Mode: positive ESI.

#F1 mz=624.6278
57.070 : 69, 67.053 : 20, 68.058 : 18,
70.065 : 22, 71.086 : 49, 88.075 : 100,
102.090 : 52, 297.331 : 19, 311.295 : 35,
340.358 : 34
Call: The ion is C40H82NO3+. Class: Fatty Acyls. Estimated probability 0.99. Retention time: 642 s.
Possible structures for C40H81NO3 [M+H]+ (probability): 2-[2-hydroxyethyl(octadecyl)amino]ethyl octadecanoate, CCCCCCCCCCCCCCCCCCN(CCO)CCOC(=O)CCCCCCCCCCCCCCCCC: 0.48; not listed: 0.52
Fragment ions: m/z 57.070 C4H9+; m/z 67.053 C5H7+; m/z 70.065 C4H8N+; m/z 71.086 C5H11+; m/z 88.075 C4H10NO+; m/z 102.090 C5H12NO+; m/z 311.295 C20H39O2+; m/z 340.358 C22H46NO+

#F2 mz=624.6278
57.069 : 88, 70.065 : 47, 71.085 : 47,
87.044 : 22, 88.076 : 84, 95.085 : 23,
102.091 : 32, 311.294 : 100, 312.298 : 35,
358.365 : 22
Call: The ion is C40H82NO3+. Class: Fatty Acyls. Estimated probability 0.99. Retention time: 643 s.
Possible structures for C40H81NO3 [M+H]+ (probability): 2-[2-hydroxyethyl(octadecyl)amino]ethyl octadecanoate, CCCCCCCCCCCCCCCCCCN(CCO)CCOC(=O)CCCCCCCCCCCCCCCCC: 0.48; not listed: 0.52
Fragment ions: m/z 57.069 C4H9+; m/z 70.065 C4H8N+; m/z 71.085 C5H11+; m/z 87.044 C4H7O2+; m/z 88.076 C4H10NO+; m/z 95.085 C7H11+; m/z 102.091 C5H12NO+; m/z 311.294 C20H39O2+

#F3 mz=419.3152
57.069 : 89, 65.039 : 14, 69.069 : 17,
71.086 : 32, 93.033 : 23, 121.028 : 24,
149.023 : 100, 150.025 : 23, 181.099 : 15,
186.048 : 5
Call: Level 2: Diisononyl phthalate | C26H42O4 | [M+H]+ | CC(C)CCCCCCOC(=O)c1ccccc1C(=O)OCCCCCCC(C)C Regioisomers cannot be ruled out by MS2. Compound class: Benzene and substituted derivatives. Retention time: 644 s.
Fragment ions: m/z 57.069 C4H9+; m/z 65.039 C5H5+; m/z 71.086 C5H11+; m/z 93.033 C6H5O+; m/z 121.028 C7H5O2+; m/z 149.023 C8H5O3+

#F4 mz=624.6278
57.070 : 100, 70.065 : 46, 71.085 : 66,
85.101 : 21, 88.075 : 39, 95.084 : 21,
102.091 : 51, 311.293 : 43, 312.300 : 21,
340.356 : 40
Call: The ion is C40H82NO3+. Class: Fatty Acyls. Estimated probability 0.99. Retention time: 645 s.
Possible structures for C40H81NO3 [M+H]+ (probability): 2-[2-hydroxyethyl(octadecyl)amino]ethyl octadecanoate, CCCCCCCCCCCCCCCCCCN(CCO)CCOC(=O)CCCCCCCCCCCCCCCCC: 0.48; not listed: 0.52
Fragment ions: m/z 57.070 C4H9+; m/z 70.065 C4H8N+; m/z 71.085 C5H11+; m/z 85.101 C6H13+; m/z 88.075 C4H10NO+; m/z 102.091 C5H12NO+; m/z 311.293 C20H39O2+; m/z 340.356 C22H46NO+

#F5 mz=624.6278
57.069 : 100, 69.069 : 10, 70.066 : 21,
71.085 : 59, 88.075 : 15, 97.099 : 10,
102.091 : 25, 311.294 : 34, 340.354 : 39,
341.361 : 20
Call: The ion is C40H82NO3+. Class: Fatty Acyls. Estimated probability 0.99. Retention time: 646 s.
Possible structures for C40H81NO3 [M+H]+ (probability): 2-[2-hydroxyethyl(octadecyl)amino]ethyl octadecanoate, CCCCCCCCCCCCCCCCCCN(CCO)CCOC(=O)CCCCCCCCCCCCCCCCC: 0.48; not listed: 0.52
Fragment ions: m/z 57.069 C4H9+; m/z 69.069 C5H9+; m/z 70.066 C4H8N+; m/z 71.085 C5H11+; m/z 88.075 C4H10NO+; m/z 102.091 C5H12NO+; m/z 311.294 C20H39O2+

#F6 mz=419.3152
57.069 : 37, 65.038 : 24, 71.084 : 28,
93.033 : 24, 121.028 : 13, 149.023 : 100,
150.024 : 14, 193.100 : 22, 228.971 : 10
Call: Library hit: Diisononyl phthalate; C26H42O4; [M+H]+; C(=O)(OCCCCCCC(C)C)c1ccccc1C(=O)OCCCCCCC(C)C. Regioisomers cannot be ruled out by MS2. Class: Benzenoids > Benzene and substituted derivatives. Retention time: 650 s.
Fragment ions: m/z 57.069 C4H9+; m/z 65.038 C5H5+; m/z 93.033 C6H5O+; m/z 121.028 C7H5O2+; m/z 149.023 C8H5O3+

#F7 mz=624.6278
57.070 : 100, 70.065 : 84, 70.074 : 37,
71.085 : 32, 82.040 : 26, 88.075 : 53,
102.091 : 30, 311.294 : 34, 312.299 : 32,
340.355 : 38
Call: The ion is C40H82NO3+. Class: Fatty Acyls. Estimated probability 0.99. Retention time: 650 s.
Possible structures for C40H81NO3 [M+H]+ (probability): 2-[2-hydroxyethyl(octadecyl)amino]ethyl octadecanoate, CCCCCCCCCCCCCCCCCCN(CCO)CCOC(=O)CCCCCCCCCCCCCCCCC: 0.48; not listed: 0.52
Fragment ions: m/z 57.070 C4H9+; m/z 70.065 C4H8N+; m/z 71.085 C5H11+; m/z 88.075 C4H10NO+; m/z 102.091 C5H12NO+; m/z 311.294 C20H39O2+

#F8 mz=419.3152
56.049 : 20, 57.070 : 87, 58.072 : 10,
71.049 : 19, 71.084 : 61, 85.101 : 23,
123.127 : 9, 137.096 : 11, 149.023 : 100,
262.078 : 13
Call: C26H42O4, seen as [M+H]+. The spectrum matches Diisononyl phthalate, CC(C)CCCCCCOC(=O)c1ccccc1C(=O)OCCCCCCC(C)C (MSI level 2). Isomers are not excluded. Belongs to Benzene and substituted derivatives. Retention time: 653 s.
Fragment ions: m/z 57.070 C4H9+; m/z 85.101 C6H13+; m/z 149.023 C8H5O3+

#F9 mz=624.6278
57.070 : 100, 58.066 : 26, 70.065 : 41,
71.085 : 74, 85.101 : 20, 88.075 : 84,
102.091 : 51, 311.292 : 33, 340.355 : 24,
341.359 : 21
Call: The ion is C40H82NO3+. Class: Fatty Acyls. Estimated probability 0.99. Retention time: 654 s.
Possible structures for C40H81NO3 [M+H]+ (probability): 2-[2-hydroxyethyl(octadecyl)amino]ethyl octadecanoate, CCCCCCCCCCCCCCCCCCN(CCO)CCOC(=O)CCCCCCCCCCCCCCCCC: 0.48; not listed: 0.52
Fragment ions: m/z 57.070 C4H9+; m/z 58.066 C3H8N+; m/z 70.065 C4H8N+; m/z 71.085 C5H11+; m/z 85.101 C6H13+; m/z 88.075 C4H10NO+; m/z 102.091 C5H12NO+

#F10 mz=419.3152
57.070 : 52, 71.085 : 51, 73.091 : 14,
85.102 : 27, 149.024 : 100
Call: Level 2: Diisononyl phthalate | C26H42O4 | [M+H]+ | C(=O)(OCCCCCCC(C)C)c1ccccc1C(=O)OCCCCCCC(C)C Stereochemistry is not determined. (Benzenoids > Benzene and substituted derivatives). Retention time: 656 s.
Fragment ions: m/z 57.070 C4H9+; m/z 71.085 C5H11+; m/z 85.102 C6H13+; m/z 149.024 C8H5O3+

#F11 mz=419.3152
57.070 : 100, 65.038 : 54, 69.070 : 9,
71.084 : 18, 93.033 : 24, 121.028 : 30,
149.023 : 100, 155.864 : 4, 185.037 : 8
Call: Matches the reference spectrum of Diisononyl phthalate. Formula C26H42O4, ion [M+H]+, structure CC(C)CCCCCCOC(=O)c1ccccc1C(=O)OCCCCCCC(C)C. A positional isomer or stereoisomer could give the same spectrum. Class: Benzene and substituted derivatives. Retention time: 656 s.
Fragment ions: m/z 57.070 C4H9+; m/z 65.038 C5H5+; m/z 93.033 C6H5O+; m/z 121.028 C7H5O2+; m/z 149.023 C8H5O3+

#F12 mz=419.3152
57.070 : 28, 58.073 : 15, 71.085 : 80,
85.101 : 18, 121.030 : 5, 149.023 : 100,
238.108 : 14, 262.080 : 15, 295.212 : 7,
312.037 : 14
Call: Level 2: Diisononyl phthalate | C26H42O4 | [M+H]+ | CC(C)CCCCCCOC(=O)c1ccccc1C(=O)OCCCCCCC(C)C Ambiguous: Maxacalcitol (C=C1C(=CC=C2CCCC3(C)C2CCC3C(C)OCCC(C)(C)O)CC(O)CC1O) fits too. Class: Benzenoids > Benzene and substituted derivatives. Retention time: 657 s.
Fragment ions: m/z 57.070 C4H9+; m/z 71.085 C5H11+; m/z 85.101 C6H13+; m/z 149.023 C8H5O3+

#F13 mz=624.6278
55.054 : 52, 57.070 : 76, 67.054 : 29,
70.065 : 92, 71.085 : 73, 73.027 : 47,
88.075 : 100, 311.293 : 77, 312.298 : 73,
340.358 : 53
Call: The ion is C40H82NO3+. Class: Fatty Acyls. Estimated probability 0.99. Retention time: 658 s.
Possible structures for C40H81NO3 [M+H]+ (probability): 2-[2-hydroxyethyl(octadecyl)amino]ethyl octadecanoate, CCCCCCCCCCCCCCCCCCN(CCO)CCOC(=O)CCCCCCCCCCCCCCCCC: 0.48; not listed: 0.52
Fragment ions: m/z 55.054 C4H7+; m/z 57.070 C4H9+; m/z 67.054 C5H7+; m/z 70.065 C4H8N+; m/z 71.085 C5H11+; m/z 73.027 C3H5O2+; m/z 88.075 C4H10NO+; m/z 311.293 C20H39O2+; m/z 340.358 C22H46NO+

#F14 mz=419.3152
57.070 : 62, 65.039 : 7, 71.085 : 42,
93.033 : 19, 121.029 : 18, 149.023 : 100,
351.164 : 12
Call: [M+H]+, C26H42O4, CC(C)CCCCCCOC(=O)c1ccccc1C(=O)OCCCCCCC(C)C, Diisononyl phthalate [level 2] No standard was run, so an isomer is possible. (Benzenoids > Benzene and substituted derivatives). Retention time: 658 s.
Fragment ions: m/z 57.070 C4H9+; m/z 65.039 C5H5+; m/z 71.085 C5H11+; m/z 93.033 C6H5O+; m/z 121.029 C7H5O2+; m/z 149.023 C8H5O3+

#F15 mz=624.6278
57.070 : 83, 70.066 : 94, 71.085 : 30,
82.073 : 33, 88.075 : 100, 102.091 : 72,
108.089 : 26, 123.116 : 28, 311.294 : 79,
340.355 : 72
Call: The ion is C40H82NO3+. Class: Fatty Acyls. Estimated probability 0.99. Retention time: 660 s.
Possible structures for C40H81NO3 [M+H]+ (probability): 2-[2-hydroxyethyl(octadecyl)amino]ethyl octadecanoate, CCCCCCCCCCCCCCCCCCN(CCO)CCOC(=O)CCCCCCCCCCCCCCCCC: 0.48; not listed: 0.52
Fragment ions: m/z 57.070 C4H9+; m/z 70.066 C4H8N+; m/z 71.085 C5H11+; m/z 88.075 C4H10NO+; m/z 102.091 C5H12NO+; m/z 123.116 C9H15+; m/z 311.294 C20H39O2+

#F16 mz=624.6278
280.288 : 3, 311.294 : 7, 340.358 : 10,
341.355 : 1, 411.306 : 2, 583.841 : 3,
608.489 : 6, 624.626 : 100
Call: The ion is C40H82NO3+. Estimated probability 0.92. Retention time: 661 s.
Fragment ions: m/z 311.294 C20H39O2+; m/z 340.358 C22H46NO+; m/z 624.626 precursor

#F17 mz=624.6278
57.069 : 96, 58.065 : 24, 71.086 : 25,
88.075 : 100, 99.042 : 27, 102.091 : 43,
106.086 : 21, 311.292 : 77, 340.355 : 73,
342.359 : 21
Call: The ion is C40H82NO3+. Class: Fatty Acyls. Estimated probability 0.99. Retention time: 661 s.
Possible structures for C40H81NO3 [M+H]+ (probability): 2-[2-hydroxyethyl(octadecyl)amino]ethyl octadecanoate, CCCCCCCCCCCCCCCCCCN(CCO)CCOC(=O)CCCCCCCCCCCCCCCCC: 0.48; not listed: 0.52
Fragment ions: m/z 57.069 C4H9+; m/z 58.065 C3H8N+; m/z 71.086 C5H11+; m/z 88.075 C4H10NO+; m/z 102.091 C5H12NO+; m/z 106.086 C4H12NO2+; m/z 311.292 C20H39O2+; m/z 340.355 C22H46NO+

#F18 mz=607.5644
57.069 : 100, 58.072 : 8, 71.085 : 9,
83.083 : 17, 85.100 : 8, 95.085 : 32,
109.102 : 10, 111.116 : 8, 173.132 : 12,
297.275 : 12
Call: The ion is C39H75O4+. Class: Glycerolipids. Estimated probability 1.00. Retention time: 663 s.
Fragment ions: m/z 57.069 C4H9+; m/z 71.085 C5H11+; m/z 95.085 C7H11+; m/z 109.102 C8H13+; m/z 173.132 C13H17+

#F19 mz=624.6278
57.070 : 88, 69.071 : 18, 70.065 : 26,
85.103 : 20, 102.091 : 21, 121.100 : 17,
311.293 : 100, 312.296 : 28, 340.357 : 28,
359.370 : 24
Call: The ion is C40H82NO3+. Class: Fatty Acyls. Estimated probability 0.99. Retention time: 663 s.
Possible structures for C40H81NO3 [M+H]+ (probability): 2-[2-hydroxyethyl(octadecyl)amino]ethyl octadecanoate, CCCCCCCCCCCCCCCCCCN(CCO)CCOC(=O)CCCCCCCCCCCCCCCCC: 0.48; not listed: 0.52
Fragment ions: m/z 57.070 C4H9+; m/z 69.071 C5H9+; m/z 70.065 C4H8N+; m/z 102.091 C5H12NO+; m/z 121.100 C9H13+; m/z 311.293 C20H39O2+; m/z 340.357 C22H46NO+

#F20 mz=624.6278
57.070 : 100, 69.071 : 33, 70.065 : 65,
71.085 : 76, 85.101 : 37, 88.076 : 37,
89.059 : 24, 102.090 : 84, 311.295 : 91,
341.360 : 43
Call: The ion is C40H82NO3+. Class: Fatty Acyls. Estimated probability 0.99. Retention time: 666 s.
Possible structures for C40H81NO3 [M+H]+ (probability): 2-[2-hydroxyethyl(octadecyl)amino]ethyl octadecanoate, CCCCCCCCCCCCCCCCCCN(CCO)CCOC(=O)CCCCCCCCCCCCCCCCC: 0.48; not listed: 0.52
Fragment ions: m/z 57.070 C4H9+; m/z 69.071 C5H9+; m/z 70.065 C4H8N+; m/z 71.085 C5H11+; m/z 85.101 C6H13+; m/z 88.076 C4H10NO+; m/z 102.090 C5H12NO+; m/z 311.295 C20H39O2+

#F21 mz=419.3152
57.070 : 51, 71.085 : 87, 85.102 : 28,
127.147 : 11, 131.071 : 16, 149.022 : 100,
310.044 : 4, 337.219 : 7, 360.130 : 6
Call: Precursor ion composition C26H43O4+; no structure assigned. Retention time: 666 s.
Fragment ions: m/z 57.070 C4H9+; m/z 71.085 C5H11+; m/z 85.102 C6H13+; m/z 127.147 C9H19+; m/z 131.071 C6H11O3+; m/z 149.022 C8H5O3+

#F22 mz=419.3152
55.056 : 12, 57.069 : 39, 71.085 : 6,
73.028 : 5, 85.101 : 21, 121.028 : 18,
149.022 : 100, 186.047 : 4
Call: [M+H]+ of C26H42O4. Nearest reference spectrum Diisononyl phthalate, CC(C)CCCCCCOC(=O)c1ccccc1C(=O)OCCCCCCC(C)C; the fit is partial, so an isomer is as likely. (Benzenoids > Benzene and substituted derivatives). Retention time: 666 s.
Fragment ions: m/z 57.069 C4H9+; m/z 71.085 C5H11+; m/z 85.101 C6H13+; m/z 121.028 C7H5O2+; m/z 149.022 C8H5O3+

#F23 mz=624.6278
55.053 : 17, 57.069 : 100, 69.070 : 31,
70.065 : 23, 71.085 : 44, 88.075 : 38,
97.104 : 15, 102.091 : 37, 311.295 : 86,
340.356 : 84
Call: The ion is C40H82NO3+. Class: Fatty Acyls. Estimated probability 0.99. Retention time: 667 s.
Possible structures for C40H81NO3 [M+H]+ (probability): 2-[2-hydroxyethyl(octadecyl)amino]ethyl octadecanoate, CCCCCCCCCCCCCCCCCCN(CCO)CCOC(=O)CCCCCCCCCCCCCCCCC: 0.48; not listed: 0.52
Fragment ions: m/z 57.069 C4H9+; m/z 69.070 C5H9+; m/z 70.065 C4H8N+; m/z 71.085 C5H11+; m/z 88.075 C4H10NO+; m/z 102.091 C5H12NO+; m/z 311.295 C20H39O2+; m/z 340.356 C22H46NO+

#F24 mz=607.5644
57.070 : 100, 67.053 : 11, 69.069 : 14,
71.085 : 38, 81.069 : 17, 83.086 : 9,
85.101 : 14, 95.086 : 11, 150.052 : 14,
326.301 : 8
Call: The ion is C39H75O4+. Estimated probability 0.96. Retention time: 668 s.
Fragment ions: m/z 57.070 C4H9+; m/z 69.069 C5H9+; m/z 71.085 C5H11+; m/z 81.069 C6H9+; m/z 83.086 C6H11+; m/z 85.101 C6H13+; m/z 95.086 C7H11+

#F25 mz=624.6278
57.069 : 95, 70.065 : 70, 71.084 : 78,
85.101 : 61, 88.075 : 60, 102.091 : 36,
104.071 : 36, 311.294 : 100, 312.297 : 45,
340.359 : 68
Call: The ion is C40H82NO3+. Class: Fatty Acyls. Estimated probability 0.99. Retention time: 668 s.
Possible structures for C40H81NO3 [M+H]+ (probability): 2-[2-hydroxyethyl(octadecyl)amino]ethyl octadecanoate, CCCCCCCCCCCCCCCCCCN(CCO)CCOC(=O)CCCCCCCCCCCCCCCCC: 0.48; not listed: 0.52
Fragment ions: m/z 57.069 C4H9+; m/z 70.065 C4H8N+; m/z 85.101 C6H13+; m/z 88.075 C4H10NO+; m/z 102.091 C5H12NO+; m/z 104.071 C4H10NO2+; m/z 311.294 C20H39O2+; m/z 340.359 C22H46NO+

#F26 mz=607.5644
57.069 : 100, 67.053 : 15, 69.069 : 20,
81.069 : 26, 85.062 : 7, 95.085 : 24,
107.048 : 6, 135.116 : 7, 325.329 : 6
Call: Best ion formula, uncertain: C39H75O4+. Retention time: 669 s.
Fragment ions: m/z 57.069 C4H9+; m/z 67.053 C5H7+; m/z 69.069 C5H9+; m/z 81.069 C6H9+; m/z 95.085 C7H11+; m/z 135.116 C10H15+

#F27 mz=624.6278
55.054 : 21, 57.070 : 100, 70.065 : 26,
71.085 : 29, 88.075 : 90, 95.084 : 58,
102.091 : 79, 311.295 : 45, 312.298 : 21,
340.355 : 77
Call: The ion is C40H82NO3+. Class: Fatty Acyls. Estimated probability 0.99. Retention time: 670 s.
Possible structures for C40H81NO3 [M+H]+ (probability): 2-[2-hydroxyethyl(octadecyl)amino]ethyl octadecanoate, CCCCCCCCCCCCCCCCCCN(CCO)CCOC(=O)CCCCCCCCCCCCCCCCC: 0.48; not listed: 0.52
Fragment ions: m/z 55.054 C4H7+; m/z 57.070 C4H9+; m/z 70.065 C4H8N+; m/z 71.085 C5H11+; m/z 88.075 C4H10NO+; m/z 102.091 C5H12NO+; m/z 311.295 C20H39O2+; m/z 340.355 C22H46NO+

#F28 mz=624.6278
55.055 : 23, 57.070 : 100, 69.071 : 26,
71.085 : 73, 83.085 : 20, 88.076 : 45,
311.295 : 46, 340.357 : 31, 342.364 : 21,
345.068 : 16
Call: The ion is C40H82NO3+. Class: Fatty Acyls. Estimated probability 0.99. Retention time: 670 s.
Possible structures for C40H81NO3 [M+H]+ (probability): 2-[2-hydroxyethyl(octadecyl)amino]ethyl octadecanoate, CCCCCCCCCCCCCCCCCCN(CCO)CCOC(=O)CCCCCCCCCCCCCCCCC: 0.48; not listed: 0.52
Fragment ions: m/z 55.055 C4H7+; m/z 57.070 C4H9+; m/z 71.085 C5H11+; m/z 83.085 C6H11+; m/z 88.076 C4H10NO+; m/z 311.295 C20H39O2+; m/z 340.357 C22H46NO+

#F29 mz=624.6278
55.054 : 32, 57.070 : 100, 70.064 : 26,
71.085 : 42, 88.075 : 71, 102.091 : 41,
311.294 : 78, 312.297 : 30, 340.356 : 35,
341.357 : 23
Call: The ion is C40H82NO3+. Class: Fatty Acyls. Estimated probability 0.99. Retention time: 674 s.
Possible structures for C40H81NO3 [M+H]+ (probability): 2-[2-hydroxyethyl(octadecyl)amino]ethyl octadecanoate, CCCCCCCCCCCCCCCCCCN(CCO)CCOC(=O)CCCCCCCCCCCCCCCCC: 0.48; not listed: 0.52
Fragment ions: m/z 55.054 C4H7+; m/z 57.070 C4H9+; m/z 70.064 C4H8N+; m/z 71.085 C5H11+; m/z 88.075 C4H10NO+; m/z 102.091 C5H12NO+; m/z 311.294 C20H39O2+; m/z 340.356 C22H46NO+

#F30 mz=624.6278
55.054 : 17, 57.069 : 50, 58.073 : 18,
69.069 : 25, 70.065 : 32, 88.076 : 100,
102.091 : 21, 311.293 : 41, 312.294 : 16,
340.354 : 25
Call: The ion is C40H82NO3+. Class: Fatty Acyls. Estimated probability 0.99. Retention time: 678 s.
Possible structures for C40H81NO3 [M+H]+ (probability): 2-[2-hydroxyethyl(octadecyl)amino]ethyl octadecanoate, CCCCCCCCCCCCCCCCCCN(CCO)CCOC(=O)CCCCCCCCCCCCCCCCC: 0.48; not listed: 0.52
Fragment ions: m/z 55.054 C4H7+; m/z 57.069 C4H9+; m/z 69.069 C5H9+; m/z 70.065 C4H8N+; m/z 88.076 C4H10NO+; m/z 102.091 C5H12NO+; m/z 311.293 C20H39O2+

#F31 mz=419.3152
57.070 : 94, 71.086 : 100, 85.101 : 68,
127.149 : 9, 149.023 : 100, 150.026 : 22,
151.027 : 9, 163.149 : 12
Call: Formula C26H42O4 ([M+H]+), rings plus double bonds: 6. No structure assigned. Retention time: 678 s.
Fragment ions: m/z 57.070 C4H9+; m/z 71.086 C5H11+; m/z 85.101 C6H13+; m/z 149.023 C8H5O3+; m/z 163.149 C12H19+

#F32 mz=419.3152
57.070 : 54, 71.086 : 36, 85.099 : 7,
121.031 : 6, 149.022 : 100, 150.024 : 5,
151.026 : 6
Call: [M+H]+, C26H42O4, CC(C)CCCCCCOC(=O)c1ccccc1C(=O)OCCCCCCC(C)C, Diisononyl phthalate [level 2] Stereochemistry is not determined. Class: Benzenoids > Benzene and substituted derivatives. Retention time: 680 s.
Fragment ions: m/z 57.070 C4H9+; m/z 71.086 C5H11+; m/z 149.022 C8H5O3+

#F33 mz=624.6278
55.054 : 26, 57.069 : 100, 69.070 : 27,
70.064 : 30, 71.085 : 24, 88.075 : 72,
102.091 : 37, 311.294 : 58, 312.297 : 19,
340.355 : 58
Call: The ion is C40H82NO3+. Class: Fatty Acyls. Estimated probability 0.99. Retention time: 682 s.
Possible structures for C40H81NO3 [M+H]+ (probability): 2-[2-hydroxyethyl(octadecyl)amino]ethyl octadecanoate, CCCCCCCCCCCCCCCCCCN(CCO)CCOC(=O)CCCCCCCCCCCCCCCCC: 0.48; not listed: 0.52
Fragment ions: m/z 55.054 C4H7+; m/z 57.069 C4H9+; m/z 69.070 C5H9+; m/z 71.085 C5H11+; m/z 88.075 C4H10NO+; m/z 102.091 C5H12NO+; m/z 311.294 C20H39O2+

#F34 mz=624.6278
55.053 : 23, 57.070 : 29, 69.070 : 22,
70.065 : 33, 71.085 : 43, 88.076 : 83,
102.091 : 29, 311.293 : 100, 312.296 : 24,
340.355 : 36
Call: The ion is C40H82NO3+. Class: Fatty Acyls. Estimated probability 0.99. Retention time: 687 s.
Possible structures for C40H81NO3 [M+H]+ (probability): 2-[2-hydroxyethyl(octadecyl)amino]ethyl octadecanoate, CCCCCCCCCCCCCCCCCCN(CCO)CCOC(=O)CCCCCCCCCCCCCCCCC: 0.48; not listed: 0.52
Fragment ions: m/z 55.053 C4H7+; m/z 57.070 C4H9+; m/z 69.070 C5H9+; m/z 70.065 C4H8N+; m/z 71.085 C5H11+; m/z 88.076 C4H10NO+; m/z 102.091 C5H12NO+; m/z 311.293 C20H39O2+

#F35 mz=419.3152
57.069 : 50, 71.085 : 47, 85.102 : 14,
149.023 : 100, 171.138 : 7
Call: Level 4: C26H42O4 | [M+H]+. Retention time: 687 s.
Fragment ions: m/z 57.069 C4H9+; m/z 71.085 C5H11+; m/z 85.102 C6H13+; m/z 149.023 C8H5O3+; m/z 171.138 C10H19O2+

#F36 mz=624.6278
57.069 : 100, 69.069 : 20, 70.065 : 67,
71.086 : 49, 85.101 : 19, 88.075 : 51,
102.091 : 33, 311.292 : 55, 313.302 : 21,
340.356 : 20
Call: The ion is C40H82NO3+. Class: Fatty Acyls. Estimated probability 0.99. Retention time: 696 s.
Possible structures for C40H81NO3 [M+H]+ (probability): 2-[2-hydroxyethyl(octadecyl)amino]ethyl octadecanoate, CCCCCCCCCCCCCCCCCCN(CCO)CCOC(=O)CCCCCCCCCCCCCCCCC: 0.48; not listed: 0.52
Fragment ions: m/z 57.069 C4H9+; m/z 70.065 C4H8N+; m/z 71.086 C5H11+; m/z 85.101 C6H13+; m/z 88.075 C4H10NO+; m/z 102.091 C5H12NO+; m/z 311.292 C20H39O2+; m/z 340.356 C22H46NO+

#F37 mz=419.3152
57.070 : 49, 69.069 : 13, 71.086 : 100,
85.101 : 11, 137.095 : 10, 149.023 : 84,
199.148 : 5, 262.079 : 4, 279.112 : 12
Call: Level 4: C26H42O4 | [M+H]+. Retention time: 697 s.
Fragment ions: m/z 57.070 C4H9+; m/z 69.069 C5H9+; m/z 71.086 C5H11+; m/z 85.101 C6H13+; m/z 137.095 C9H13O+; m/z 149.023 C8H5O3+; m/z 199.148 C15H19+

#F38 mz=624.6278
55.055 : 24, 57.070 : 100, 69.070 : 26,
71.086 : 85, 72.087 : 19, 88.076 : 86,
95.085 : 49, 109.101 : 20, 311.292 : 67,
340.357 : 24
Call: The ion is C40H82NO3+. Class: Fatty Acyls. Estimated probability 0.99. Retention time: 698 s.
Possible structures for C40H81NO3 [M+H]+ (probability): 2-[2-hydroxyethyl(octadecyl)amino]ethyl octadecanoate, CCCCCCCCCCCCCCCCCCN(CCO)CCOC(=O)CCCCCCCCCCCCCCCCC: 0.48; not listed: 0.52
Fragment ions: m/z 55.055 C4H7+; m/z 57.070 C4H9+; m/z 69.070 C5H9+; m/z 71.086 C5H11+; m/z 88.076 C4H10NO+; m/z 95.085 C7H11+; m/z 109.101 C8H13+; m/z 340.357 C22H46NO+

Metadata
Sample origin: Tunicata
Acquired on: 6545 Q-TOF LC/MS
Preparation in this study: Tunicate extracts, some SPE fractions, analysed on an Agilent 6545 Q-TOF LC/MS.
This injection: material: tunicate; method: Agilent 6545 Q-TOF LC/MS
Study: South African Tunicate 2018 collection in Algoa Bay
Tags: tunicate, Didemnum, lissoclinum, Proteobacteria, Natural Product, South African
